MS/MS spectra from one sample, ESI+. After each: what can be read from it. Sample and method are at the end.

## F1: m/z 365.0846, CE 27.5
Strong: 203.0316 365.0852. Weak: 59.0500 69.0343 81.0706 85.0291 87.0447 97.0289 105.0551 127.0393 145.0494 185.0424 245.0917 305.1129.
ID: C15H18NaO9+; most likely C15H18O9 as [M+Na]+. No structure assigned. (p = 0.94).
Peaks: 365.0852 = precursor; 203.0316 = C9H8NaO4+; 185.0424 = C6H10NaO5+; 105.0551 = C4H9O3+; 87.0447 = C4H7O2+; 85.0291 = C4H5O2+; 59.0500 = C3H7O+

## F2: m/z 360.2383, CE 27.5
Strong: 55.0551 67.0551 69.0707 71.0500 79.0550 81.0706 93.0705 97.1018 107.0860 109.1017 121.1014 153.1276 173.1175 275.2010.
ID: C18H34NO6+; most likely C18H30O6 as [M+NH4]+. No structure assigned. (p = 0.94).
Peaks: 173.1175 = C9H17O3+; 153.1276 = C10H17O+; 121.1014 = C9H13+; 109.1017 = C8H13+; 107.0860 = C8H11+; 97.1018 = C7H13+; 93.0705 = C7H9+; 81.0706 = C6H9+; 79.0550 = C6H7+; 71.0500 = C4H7O+; 69.0707 = C5H9+; 67.0551 = C5H7+; 55.0551 = C4H7+

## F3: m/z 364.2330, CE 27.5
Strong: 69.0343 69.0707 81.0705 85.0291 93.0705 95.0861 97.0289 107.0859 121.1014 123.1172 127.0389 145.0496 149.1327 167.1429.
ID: Level 3: related to the [M+NH4]+ ion of 2-[(2E)-4-hydroxy-3,7-dimethylocta-2,6-dienoxy]-6-(hydroxymethyl)oxane-3,4,5-triol, CC(C)=CCC(O)C(C)=CCOC1OC(CO)C(O)C(O)C1O, with +CH2 (+14.0157 Da). Likely C17H30O7, observed as [M+NH4]+. Probably one more CH2 (methylated form or homolog); the site is not known. Treat the relationship as a lead only.
Peaks: 167.1429 = C11H19O+; 149.1327 = C11H17+; 145.0496 = C6H9O4+; 127.0389 = C6H7O3+; 123.1172 = C9H15+; 121.1014 = C9H13+; 107.0859 = C8H11+; 97.0289 = C5H5O2+; 95.0861 = C7H11+; 93.0705 = C7H9+; 85.0291 = C4H5O2+; 81.0705 = C6H9+; 69.0707 = C5H9+; 69.0343 = C4H5O+

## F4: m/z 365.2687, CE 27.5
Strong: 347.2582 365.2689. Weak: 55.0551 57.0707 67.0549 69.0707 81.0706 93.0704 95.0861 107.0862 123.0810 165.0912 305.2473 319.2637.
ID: Composition C22H37O4+; not identified further. (p = 0.99).
Peaks: 365.2689 = precursor; 347.2582 = C22H35O3+ (loss of H2O); 319.2637 = C21H35O2+ (loss of CH2O2); 305.2473 = C20H33O2+ (loss of C2H4O2); 165.0912 = C10H13O2+; 123.0810 = C8H11O+; 107.0862 = C8H11+; 95.0861 = C7H11+; 93.0704 = C7H9+; 81.0706 = C6H9+; 69.0707 = C5H9+; 67.0549 = C5H7+; 57.0707 = C4H9+; 55.0551 = C4H7+

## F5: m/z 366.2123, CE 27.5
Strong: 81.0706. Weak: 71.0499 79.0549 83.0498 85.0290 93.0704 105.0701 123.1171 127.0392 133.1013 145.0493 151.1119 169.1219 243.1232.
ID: C16H32NO8+; most likely C16H28O8 as [M+NH4]+. No structure assigned. (p = 0.99).
Peaks: 169.1219 = C10H17O2+; 151.1119 = C10H15O+; 145.0493 = C6H9O4+; 133.1013 = C10H13+; 127.0392 = C6H7O3+; 123.1171 = C9H15+; 105.0701 = C8H9+; 93.0704 = C7H9+; 85.0290 = C4H5O2+; 83.0498 = C5H7O+; 81.0706 = C6H9+; 79.0549 = C6H7+; 71.0499 = C4H7O+

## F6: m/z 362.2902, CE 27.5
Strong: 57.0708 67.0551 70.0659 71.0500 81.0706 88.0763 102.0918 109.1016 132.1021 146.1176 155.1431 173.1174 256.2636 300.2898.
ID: Composition C19H40NO5+; not identified further. (p = 0.93).
Peaks: 300.2898 = C18H38NO2+ (loss of CH2O3); 256.2636 = C16H34NO+; 173.1174 = C9H17O3+; 155.1431 = C10H19O+; 109.1016 = C8H13+; 81.0706 = C6H9+; 71.0500 = C4H7O+; 67.0551 = C5H7+; 57.0708 = C4H9+

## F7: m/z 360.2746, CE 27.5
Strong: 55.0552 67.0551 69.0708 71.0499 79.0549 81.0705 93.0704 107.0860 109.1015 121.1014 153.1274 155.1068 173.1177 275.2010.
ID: C19H38NO5+; most likely C19H34O5 as [M+NH4]+. No structure assigned. (p = 0.96).
Peaks: 275.2010 = C18H27O2+ (loss of CH11NO3); 173.1177 = C9H17O3+; 155.1068 = C9H15O2+; 153.1274 = C10H17O+; 121.1014 = C9H13+; 109.1015 = C8H13+; 107.0860 = C8H11+; 93.0704 = C7H9+; 81.0705 = C6H9+; 79.0549 = C6H7+; 71.0499 = C4H7O+; 69.0708 = C5H9+; 67.0551 = C5H7+; 55.0552 = C4H7+

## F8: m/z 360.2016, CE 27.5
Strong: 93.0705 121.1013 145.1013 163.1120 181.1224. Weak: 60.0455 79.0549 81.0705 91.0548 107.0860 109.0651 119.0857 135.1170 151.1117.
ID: Tentative composition C17H30NO7+. (p = 0.83).
Peaks: 181.1224 = C11H17O2+; 163.1120 = C11H15O+; 151.1117 = C10H15O+; 145.1013 = C11H13+; 135.1170 = C10H15+; 121.1013 = C9H13+; 119.0857 = C9H11+; 109.0651 = C7H9O+; 107.0860 = C8H11+; 93.0705 = C7H9+; 91.0548 = C7H7+; 81.0705 = C6H9+; 79.0549 = C6H7+

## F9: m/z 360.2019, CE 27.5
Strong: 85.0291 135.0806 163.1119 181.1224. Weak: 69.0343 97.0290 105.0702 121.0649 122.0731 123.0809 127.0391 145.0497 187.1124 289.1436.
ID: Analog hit: 2-(hydroxymethyl)-6-(4-hydroxy-2-methyl-5-propan-2-ylphenoxy)oxane-3,4,5-triol | Cc1cc(O)c(C(C)C)cc1OC1OC(CO)C(O)C(O)C1O | [M+NH4]+ | delta +14.0157 | +CH2. So [M+NH4]+ of C17H26O7. Treat the relationship as a lead only.
Peaks: 187.1124 = C13H15O+; 163.1119 = C11H15O+; 145.0497 = C6H9O4+; 135.0806 = C9H11O+; 127.0391 = C6H7O3+; 123.0809 = C8H11O+; 121.0649 = C8H9O+; 105.0702 = C8H9+; 97.0290 = C5H5O2+; 85.0291 = C4H5O2+; 69.0343 = C4H5O+

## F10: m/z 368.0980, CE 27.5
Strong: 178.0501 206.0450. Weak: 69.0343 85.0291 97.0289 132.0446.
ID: C16H18NO9+; most likely C16H17NO9 as [M+H]+. No structure assigned. (p = 1.00).
Peaks: 206.0450 = C10H8NO4+; 178.0501 = C9H8NO3+; 132.0446 = C8H6NO+; 85.0291 = C4H5O2+
Ranked candidates for C16H17NO9 [M+H]+: Xanthurenate-8-O-glucoside, O=C(O)c1cc(O)c2cccc(OC3OC(CO)C(O)C(O)C3O)c2n1: 0.19; O=C(O)c1cc(OC2OC(CO)C(O)C(O)C2O)c2cccc(O)c2n1: 0.03; not listed: 0.78

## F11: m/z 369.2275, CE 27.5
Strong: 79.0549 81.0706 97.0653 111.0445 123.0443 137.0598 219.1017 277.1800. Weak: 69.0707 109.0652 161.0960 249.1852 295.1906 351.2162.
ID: Composition C20H33O6+; not identified further. (p = 0.92).
Peaks: 351.2162 = C20H31O5+ (loss of H2O); 295.1906 = C17H27O4+ (loss of C3H6O2); 277.1800 = C17H25O3+ (loss of C3H8O3); 249.1852 = C16H25O2+; 161.0960 = C11H13O+; 137.0598 = C8H9O2+; 123.0443 = C7H7O2+; 111.0445 = C6H7O2+; 109.0652 = C7H9O+; 97.0653 = C6H9O+; 81.0706 = C6H9+; 79.0549 = C6H7+; 69.0707 = C5H9+

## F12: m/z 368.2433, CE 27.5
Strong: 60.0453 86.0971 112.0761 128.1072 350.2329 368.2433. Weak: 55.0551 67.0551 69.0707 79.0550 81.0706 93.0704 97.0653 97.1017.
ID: Composition C20H34NO5+; not identified further. (p = 0.98).
Peaks: 368.2433 = precursor; 350.2329 = C20H32NO4+ (loss of H2O); 128.1072 = C7H14NO+; 112.0761 = C6H10NO+; 97.1017 = C7H13+; 97.0653 = C6H9O+; 93.0704 = C7H9+; 86.0971 = C5H12N+; 81.0706 = C6H9+; 79.0550 = C6H7+; 69.0707 = C5H9+; 67.0551 = C5H7+; 60.0453 = C2H6NO+; 55.0551 = C4H7+

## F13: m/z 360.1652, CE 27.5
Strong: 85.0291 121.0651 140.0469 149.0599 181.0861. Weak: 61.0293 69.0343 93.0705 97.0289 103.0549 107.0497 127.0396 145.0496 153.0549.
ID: C16H26NO8+; most likely C16H22O8 as [M+NH4]+. No structure assigned. (p = 1.00).
Peaks: 181.0861 = C10H13O3+; 153.0549 = C8H9O3+; 149.0599 = C9H9O2+; 145.0496 = C6H9O4+; 140.0469 = C7H8O3+•; 127.0396 = C6H7O3+; 121.0651 = C8H9O+; 103.0549 = C8H7+; 97.0289 = C5H5O2+; 85.0291 = C4H5O2+; 69.0343 = C4H5O+

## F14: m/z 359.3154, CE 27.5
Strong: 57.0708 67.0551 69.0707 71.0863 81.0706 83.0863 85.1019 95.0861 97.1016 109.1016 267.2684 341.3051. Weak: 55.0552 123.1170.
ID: [M+H]+ of MG 18:0, C21H42O4; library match, given at the level the spectrum supports.
Peaks: 341.3051 = C21H41O3+ (loss of H2O); 267.2684 = C18H35O+ (loss of C3H8O3); 123.1170 = C9H15+; 109.1016 = C8H13+; 97.1016 = C7H13+; 95.0861 = C7H11+; 85.1019 = C6H13+; 83.0863 = C6H11+; 81.0706 = C6H9+; 71.0863 = C5H11+; 69.0707 = C5H9+; 67.0551 = C5H7+; 57.0708 = C4H9+; 55.0552 = C4H7+

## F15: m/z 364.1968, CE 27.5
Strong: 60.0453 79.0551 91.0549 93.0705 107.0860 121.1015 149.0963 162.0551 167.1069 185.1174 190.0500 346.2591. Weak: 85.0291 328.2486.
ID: Composition C16H30NO8+; not identified further. (p = 1.00).
Peaks: 190.0500 = C10H8NO3+; 185.1174 = C10H17O3+; 167.1069 = C10H15O2+; 162.0551 = C9H8NO2+; 149.0963 = C10H13O+; 121.1015 = C9H13+; 107.0860 = C8H11+; 93.0705 = C7H9+; 91.0549 = C7H7+; 85.0291 = C4H5O2+; 79.0551 = C6H7+

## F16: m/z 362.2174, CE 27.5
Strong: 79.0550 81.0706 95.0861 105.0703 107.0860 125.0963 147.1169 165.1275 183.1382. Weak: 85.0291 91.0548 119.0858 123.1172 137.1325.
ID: C17H32NO7+; most likely C17H28O7 as [M+NH4]+. No structure assigned. (p = 0.98).
Peaks: 183.1382 = C11H19O2+; 165.1275 = C11H17O+; 147.1169 = C11H15+; 137.1325 = C10H17+; 125.0963 = C8H13O+; 123.1172 = C9H15+; 119.0858 = C9H11+; 107.0860 = C8H11+; 105.0703 = C8H9+; 95.0861 = C7H11+; 91.0548 = C7H7+; 85.0291 = C4H5O2+; 81.0706 = C6H9+; 79.0550 = C6H7+

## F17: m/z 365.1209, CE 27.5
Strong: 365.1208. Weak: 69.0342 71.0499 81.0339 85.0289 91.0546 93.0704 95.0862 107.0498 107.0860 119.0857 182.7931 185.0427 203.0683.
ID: C16H22NaO8+; most likely C16H22O8 as [M+Na]+. No structure assigned. Class: Organooxygen compounds. (p = 1.00).
Peaks: 365.1208 = precursor; 203.0683 = C10H12NaO3+; 185.0427 = C6H10NaO5+; 119.0857 = C9H11+; 107.0860 = C8H11+; 107.0498 = C7H7O+; 95.0862 = C7H11+; 93.0704 = C7H9+; 91.0546 = C7H7+; 85.0289 = C4H5O2+; 81.0339 = C5H5O+; 71.0499 = C4H7O+; 69.0342 = C4H5O+
Ranked candidates for C16H22O8 [M+Na]+: coniferin, COc1cc(C=CCO)ccc1OC1OC(CO)C(O)C(O)C1O: 0.30; COc1cc(C2OC3C(OC2C)OC(CO)C(O)C3O)ccc1O: 0.12; COC(=O)CCc1ccc(OC2OC(CO)C(O)C(O)C2O)cc1: 0.09; not listed: 0.49

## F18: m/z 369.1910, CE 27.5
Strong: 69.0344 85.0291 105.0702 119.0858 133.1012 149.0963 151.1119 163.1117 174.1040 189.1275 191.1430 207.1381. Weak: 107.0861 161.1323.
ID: Composition C19H29O7+; not identified further. (p = 0.99).
Peaks: 207.1381 = C13H19O2+; 191.1430 = C13H19O+; 189.1275 = C13H17O+; 174.1040 = C12H14O+•; 163.1117 = C11H15O+; 161.1323 = C12H17+; 151.1119 = C10H15O+; 149.0963 = C10H13O+; 133.1012 = C10H13+; 119.0858 = C9H11+; 107.0861 = C8H11+; 105.0702 = C8H9+; 85.0291 = C4H5O2+; 69.0344 = C4H5O+

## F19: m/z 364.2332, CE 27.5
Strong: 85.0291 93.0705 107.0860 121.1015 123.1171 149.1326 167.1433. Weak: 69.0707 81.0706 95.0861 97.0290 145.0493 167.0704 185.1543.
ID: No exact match. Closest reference: 2-[(2E)-4-hydroxy-3,7-dimethylocta-2,6-dienoxy]-6-(hydroxymethyl)oxane-3,4,5-triol, CC(C)=CCC(O)C(C)=CCOC1OC(CO)C(O)C(O)C1O ([M+NH4]+ 350.2173), shifted by +14.0157 (+CH2). So [M+NH4]+ of C17H30O7. Likely change: one more CH2 (methylated form or homolog). The scaffold is a hypothesis.
Peaks: 167.1433 = C11H19O+; 149.1326 = C11H17+; 145.0493 = C6H9O4+; 123.1171 = C9H15+; 121.1015 = C9H13+; 107.0860 = C8H11+; 97.0290 = C5H5O2+; 95.0861 = C7H11+; 93.0705 = C7H9+; 85.0291 = C4H5O2+; 81.0706 = C6H9+; 69.0707 = C5H9+

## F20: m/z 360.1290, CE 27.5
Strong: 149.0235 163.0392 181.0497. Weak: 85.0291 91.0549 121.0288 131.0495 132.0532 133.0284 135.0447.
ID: C15H22NO9+; most likely C15H18O9 as [M+NH4]+. No structure assigned. (p = 1.00).
Peaks: 181.0497 = C9H9O4+; 163.0392 = C9H7O3+; 149.0235 = C8H5O3+; 85.0291 = C4H5O2+
Ranked candidates for C15H18O9 [M+NH4]+: COC(=O)c1ccccc1C(=O)OC1OC(CO)C(O)C(O)C1O (in silico): 0.15; not listed: 0.85

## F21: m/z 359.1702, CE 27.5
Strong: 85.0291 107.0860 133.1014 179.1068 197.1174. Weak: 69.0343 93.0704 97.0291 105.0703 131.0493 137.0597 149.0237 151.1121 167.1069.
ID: C17H27O8+; most likely C17H26O8 as [M+H]+. No structure assigned. (p = 0.96).
Peaks: 197.1174 = C11H17O3+; 179.1068 = C11H15O2+; 167.1069 = C10H15O2+; 151.1121 = C10H15O+; 149.0237 = C8H5O3+; 137.0597 = C8H9O2+; 133.1014 = C10H13+; 131.0493 = C9H7O+; 107.0860 = C8H11+; 105.0703 = C8H9+; 97.0291 = C5H5O2+; 93.0704 = C7H9+; 85.0291 = C4H5O2+; 69.0343 = C4H5O+

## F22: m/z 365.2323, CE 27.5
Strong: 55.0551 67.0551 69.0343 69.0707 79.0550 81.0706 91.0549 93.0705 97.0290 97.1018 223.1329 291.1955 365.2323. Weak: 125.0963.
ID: Composition C21H33O5+; not identified further. (p = 0.99).
Peaks: 365.2323 = precursor; 291.1955 = C18H27O3+ (loss of C3H6O2); 223.1329 = C13H19O3+; 125.0963 = C8H13O+; 97.1018 = C7H13+; 97.0290 = C5H5O2+; 93.0705 = C7H9+; 91.0549 = C7H7+; 81.0706 = C6H9+; 79.0550 = C6H7+; 69.0707 = C5H9+; 69.0343 = C4H5O+; 67.0551 = C5H7+; 55.0551 = C4H7+

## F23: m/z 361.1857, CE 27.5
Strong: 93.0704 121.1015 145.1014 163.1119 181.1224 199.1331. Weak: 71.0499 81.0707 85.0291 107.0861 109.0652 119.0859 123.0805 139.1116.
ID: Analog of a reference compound (CC1=C2CC(=O)C(C)C2CC(O)(C(C)(C)O)C(OC2OC(CO)C(O)C(O)C2O)C1); mass difference -70.0419, -C4H6O. Ion C17H29O8+, neutral C17H28O8. The formula is firmer than the structure.
Peaks: 199.1331 = C11H19O3+; 181.1224 = C11H17O2+; 163.1119 = C11H15O+; 145.1014 = C11H13+; 139.1116 = C9H15O+; 123.0805 = C8H11O+; 121.1015 = C9H13+; 119.0859 = C9H11+; 109.0652 = C7H9O+; 107.0861 = C8H11+; 93.0704 = C7H9+; 85.0291 = C4H5O2+; 81.0707 = C6H9+

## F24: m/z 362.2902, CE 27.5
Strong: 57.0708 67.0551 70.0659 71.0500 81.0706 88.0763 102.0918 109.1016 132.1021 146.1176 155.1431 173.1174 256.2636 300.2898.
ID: Composition C19H40NO5+; not identified further. (p = 0.93).
Peaks: 300.2898 = C18H38NO2+ (loss of CH2O3); 256.2636 = C16H34NO+; 173.1174 = C9H17O3+; 155.1431 = C10H19O+; 109.1016 = C8H13+; 81.0706 = C6H9+; 71.0500 = C4H7O+; 67.0551 = C5H7+; 57.0708 = C4H9+

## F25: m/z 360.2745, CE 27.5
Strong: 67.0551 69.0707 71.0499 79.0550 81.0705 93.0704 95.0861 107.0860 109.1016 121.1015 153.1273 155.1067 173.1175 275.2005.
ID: C19H38NO5+; most likely C19H34O5 as [M+NH4]+. No structure assigned. (p = 0.96).
Peaks: 275.2005 = C18H27O2+ (loss of CH11NO3); 173.1175 = C9H17O3+; 155.1067 = C9H15O2+; 153.1273 = C10H17O+; 121.1015 = C9H13+; 109.1016 = C8H13+; 107.0860 = C8H11+; 95.0861 = C7H11+; 93.0704 = C7H9+; 81.0705 = C6H9+; 79.0550 = C6H7+; 71.0499 = C4H7O+; 69.0707 = C5H9+; 67.0551 = C5H7+

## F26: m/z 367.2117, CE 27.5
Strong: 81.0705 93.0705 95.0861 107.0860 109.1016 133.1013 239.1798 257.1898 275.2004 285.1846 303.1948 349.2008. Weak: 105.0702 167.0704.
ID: C20H31O6+; most likely C20H30O6 as [M+H]+. No structure assigned. (p = 0.84).
Peaks: 349.2008 = C20H29O5+ (loss of H2O); 303.1948 = C19H27O3+ (loss of CH2O2 + H2O); 285.1846 = C19H25O2+ (loss of CH6O4); 275.2004 = C18H27O2+ (loss of C2H4O4); 257.1898 = C18H25O+; 239.1798 = C18H23+; 167.0704 = C9H11O3+; 133.1013 = C10H13+; 109.1016 = C8H13+; 107.0860 = C8H11+; 105.0702 = C8H9+; 95.0861 = C7H11+; 93.0705 = C7H9+; 81.0705 = C6H9+

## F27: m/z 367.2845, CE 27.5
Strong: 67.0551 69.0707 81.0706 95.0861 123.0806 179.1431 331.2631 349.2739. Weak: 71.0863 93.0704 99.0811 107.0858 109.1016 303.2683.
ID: C22H39O4+; most likely C22H38O4 as [M+H]+. No structure assigned. (p = 0.91).
Peaks: 349.2739 = C22H37O3+ (loss of H2O); 331.2631 = C22H35O2+ (loss of 2 H2O); 303.2683 = C21H35O+ (loss of CH2O2 + H2O); 179.1431 = C12H19O+; 123.0806 = C8H11O+; 109.1016 = C8H13+; 107.0858 = C8H11+; 99.0811 = C6H11O+; 95.0861 = C7H11+; 93.0704 = C7H9+; 81.0706 = C6H9+; 71.0863 = C5H11+; 69.0707 = C5H9+; 67.0551 = C5H7+

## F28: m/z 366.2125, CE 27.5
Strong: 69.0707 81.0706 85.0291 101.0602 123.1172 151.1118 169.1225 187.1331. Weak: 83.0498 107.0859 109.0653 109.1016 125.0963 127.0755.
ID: C16H32NO8+; most likely C16H28O8 as [M+NH4]+. No structure assigned. (p = 0.95).
Peaks: 187.1331 = C10H19O3+; 169.1225 = C10H17O2+; 151.1118 = C10H15O+; 127.0755 = C7H11O2+; 125.0963 = C8H13O+; 123.1172 = C9H15+; 109.1016 = C8H13+; 109.0653 = C7H9O+; 107.0859 = C8H11+; 101.0602 = C5H9O2+; 85.0291 = C4H5O2+; 83.0498 = C5H7O+; 81.0706 = C6H9+; 69.0707 = C5H9+

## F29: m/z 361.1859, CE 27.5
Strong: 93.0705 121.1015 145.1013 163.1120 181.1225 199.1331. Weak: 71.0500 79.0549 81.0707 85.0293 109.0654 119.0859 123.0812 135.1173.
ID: C17H29O8+; most likely C17H28O8 as [M+H]+. No structure assigned. (p = 0.94).
Peaks: 199.1331 = C11H19O3+; 181.1225 = C11H17O2+; 163.1120 = C11H15O+; 145.1013 = C11H13+; 135.1173 = C10H15+; 123.0812 = C8H11O+; 121.1015 = C9H13+; 119.0859 = C9H11+; 109.0654 = C7H9O+; 93.0705 = C7H9+; 85.0293 = C4H5O2+; 81.0707 = C6H9+; 79.0549 = C6H7+; 71.0500 = C4H7O+

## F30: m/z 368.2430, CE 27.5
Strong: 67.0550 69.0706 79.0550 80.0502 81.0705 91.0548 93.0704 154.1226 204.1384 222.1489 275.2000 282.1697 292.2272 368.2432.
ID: Composition C20H34NO5+; not identified further. (p = 0.99).
Peaks: 368.2432 = precursor; 292.2272 = C18H30NO2+ (loss of C2H4O3); 282.1697 = C15H24NO4+ (loss of C5H10O); 275.2000 = C18H27O2+ (loss of C2H7NO3); 222.1489 = C13H20NO2+; 204.1384 = C13H18NO+; 154.1226 = C9H16NO+; 93.0704 = C7H9+; 91.0548 = C7H7+; 81.0705 = C6H9+; 80.0502 = C5H6N+; 79.0550 = C6H7+; 69.0706 = C5H9+; 67.0550 = C5H7+

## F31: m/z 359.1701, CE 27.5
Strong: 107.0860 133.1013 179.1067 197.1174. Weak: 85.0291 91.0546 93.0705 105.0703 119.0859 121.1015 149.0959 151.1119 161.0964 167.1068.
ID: C17H27O8+; most likely C17H26O8 as [M+H]+. No structure assigned. (p = 0.99).
Peaks: 197.1174 = C11H17O3+; 179.1067 = C11H15O2+; 167.1068 = C10H15O2+; 161.0964 = C11H13O+; 151.1119 = C10H15O+; 133.1013 = C10H13+; 121.1015 = C9H13+; 119.0859 = C9H11+; 107.0860 = C8H11+; 105.0703 = C8H9+; 93.0705 = C7H9+; 85.0291 = C4H5O2+

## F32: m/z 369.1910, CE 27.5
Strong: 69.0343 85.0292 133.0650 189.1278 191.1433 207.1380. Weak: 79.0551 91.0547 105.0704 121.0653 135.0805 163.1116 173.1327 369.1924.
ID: Composition C19H29O7+; not identified further. (p = 0.93).
Peaks: 369.1924 = precursor; 207.1380 = C13H19O2+; 191.1433 = C13H19O+; 189.1278 = C13H17O+; 173.1327 = C13H17+; 163.1116 = C11H15O+; 135.0805 = C9H11O+; 133.0650 = C9H9O+; 121.0653 = C8H9O+; 105.0704 = C8H9+; 91.0547 = C7H7+; 85.0292 = C4H5O2+; 79.0551 = C6H7+; 69.0343 = C4H5O+

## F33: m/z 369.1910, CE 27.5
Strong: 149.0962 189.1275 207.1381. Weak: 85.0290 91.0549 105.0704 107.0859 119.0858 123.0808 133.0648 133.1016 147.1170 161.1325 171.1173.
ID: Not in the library, but it fragments like 3,5,5-Trimethyl-4-[3-(beta-D-glucopyranosyloxy)butyl]-2-cyclohexene-1-one (CC1=CC(=O)CC(C)(C)C1CCC(C)OC1OC(CO)C(O)C(O)C1O) offset by -4.0313 = -H4. So [M+H]+ of C19H28O7. Treat the relationship as a lead only.
Peaks: 207.1381 = C13H19O2+; 189.1275 = C13H17O+; 171.1173 = C13H15+; 161.1325 = C12H17+; 149.0962 = C10H13O+; 147.1170 = C11H15+; 133.1016 = C10H13+; 133.0648 = C9H9O+; 123.0808 = C8H11O+; 119.0858 = C9H11+; 107.0859 = C8H11+; 105.0704 = C8H9+; 91.0549 = C7H7+; 85.0290 = C4H5O2+

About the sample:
Source given for the study: Salix chienii
Mass spectrometer: Q Exactive
Dataset: Reference metabolome of Salix chienii, several tissues, redundant spectra removed
